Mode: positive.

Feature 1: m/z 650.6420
[632.633:100] [C42H82NO2+] [614.624:6] [C42H80NO+] [366.373:3] [302.305:9] [C18H40NO2+] [296.331:2] [284.294:38] [C18H38NO+] [266.284:17] [C18H36N+] [109.101:3] [97.101:2] [95.086:4]
C42H84NO3+; most likely C42H83NO3 as [M+H]+. No structure assigned. Observed at 62.7 min.

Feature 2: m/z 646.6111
[628.591:38] [341.304:15] [C21H41O3+] [288.239:28] [287.237:33] [C20H31O+] [282.278:32] [C18H36NO+] [270.229:20] [264.268:100] [C18H34N+] [123.117:31] [C9H15+] [109.101:37] [C8H13+] [95.086:29] [C7H11+]
Head-group and chain ions give ceramide: Cer 18:1;O2/24:2, C42H79NO3, [M+H]+. Observed at 62.7 min.

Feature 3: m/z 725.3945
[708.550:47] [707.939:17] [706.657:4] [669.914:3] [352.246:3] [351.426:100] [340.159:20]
No annotation. Observed at 62.7 min.

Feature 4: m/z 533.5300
[515.518:41] [C36H67O+] [222.149:32] [151.148:50] [C11H19+] [137.132:61] [C10H17+] [123.117:92] [C9H15+] [113.060:43] [C6H9O2+] [111.117:48] [C8H15+] [109.101:100] [C8H13+] [97.101:61] [C7H13+] [95.085:72] [C7H11+]
Composition C36H69O2+; not identified further. Observed at 62.8 min.

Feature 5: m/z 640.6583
[640.660:100] [C41H86NO3+ precursor] [622.651:26] [C41H84NO2+] [580.602:21] [C38H78NO2+] [566.586:21] [C37H76NO2+] [538.554:20] [C35H72NO2+] [524.539:23] [C34H70NO2+] [510.524:23] [C33H68NO2+] [440.446:22] [C28H58NO2+] [352.393:33] [C24H50N+] [296.331:28] [C20H42N+]
Level 4: C41H85NO3 | [M+H]+. Observed at 63.0 min.

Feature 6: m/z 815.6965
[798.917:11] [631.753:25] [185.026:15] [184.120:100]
Composition C47H96N2O6P+; not identified further. Observed at 63.1 min.

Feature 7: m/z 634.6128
[616.608:100] [588.613:58] [368.386:51] [C24H50NO+] [340.356:35] [C22H46NO+] [284.293:36] [C18H38NO+] [264.269:94] [C18H34N+] [123.117:62] [C9H15+] [109.101:63] [C8H13+] [97.101:54] [C7H13+] [95.086:73] [C7H11+]
ceramide; Cer 18:1;O2/23:1; C41H79NO3; [M+H]+. Observed at 63.3 min.

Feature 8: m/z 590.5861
[326.341:2] [282.279:16] [C18H36NO+] [268.263:4] [264.268:100] [C18H34N+] [252.268:15] [C17H34N+] [250.253:23] [C17H32N+] [238.253:3] [95.086:3]
Level 3: Cer 18:1;O2/21:0 | C39H77NO3 | [M+H-H2O]+. Observed at 63.4 min.

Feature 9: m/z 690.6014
[690.596:32] [C43H80NO5+ precursor] [391.321:54] [C25H43O3+] [339.290:100] [C21H39O3+] [184.073:38] [C9H12O4+•] [140.144:19] [123.117:29] [C9H15+] [121.101:26] [C9H13+] [109.101:31] [C8H13+] [97.101:28] [C7H13+] [95.086:45] [C7H11+]
Level 4: C43H80NO5+. Observed at 63.5 min.

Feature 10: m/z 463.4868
[463.491:95] [C32H63O+ precursor] [222.221:45] [165.164:27] [C12H21+] [151.148:52] [C11H19+] [137.132:46] [C10H17+] [123.117:78] [C9H15+] [111.117:51] [C8H15+] [109.101:100] [C8H13+] [97.101:50] [C7H13+] [95.086:58] [C7H11+]
Ion formula probably C32H63O+. Observed at 63.5 min.
Candidates for C32H62O [M+H]+, with the chance of each: dotriacont-23-en-2-one, CCCCCCCCC=CCCCCCCCCCCCCCCCCCCCCC(C)=O, p=0.11; not listed, p=0.89

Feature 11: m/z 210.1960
[210.195:9] [C12H24N3+ precursor] [193.169:9] [C12H21N2+] [168.138:3] [153.138:100] [C9H17N2+] [150.091:5] [148.112:4] [138.127:33] [C9H16N+] [113.107:11] [C6H13N2+] [98.096:18] [C6H12N+] [96.081:7] [C6H10N+]
C12H24N3+; most likely C12H23N3 as [M+H]+. No structure assigned. Observed at 63.6 min.

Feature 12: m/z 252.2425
[252.244:21] [C15H30N3+ precursor] [195.185:17] [C12H23N2+] [180.174:15] [C12H22N+] [155.154:4] [C9H19N2+] [153.138:50] [C9H17N2+] [140.143:100] [C9H18N+] [138.128:8] [C9H16N+] [113.107:3] [98.096:4] [C6H12N+]
C15H30N3+; most likely C15H29N3 as [M+H]+. No structure assigned. Observed at 63.6 min.

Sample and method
Organism or sample type: Homo sapiens
Instrument: LTQ Orbitrap Velos
Sample: time: 24 h; treatment: icMERS-CoV infection; material: primary human airway epithelial cells; method: lipidomics LC-MS/MS positive mode, HSS T3 column, LTQ Orbitrap Velos
Title: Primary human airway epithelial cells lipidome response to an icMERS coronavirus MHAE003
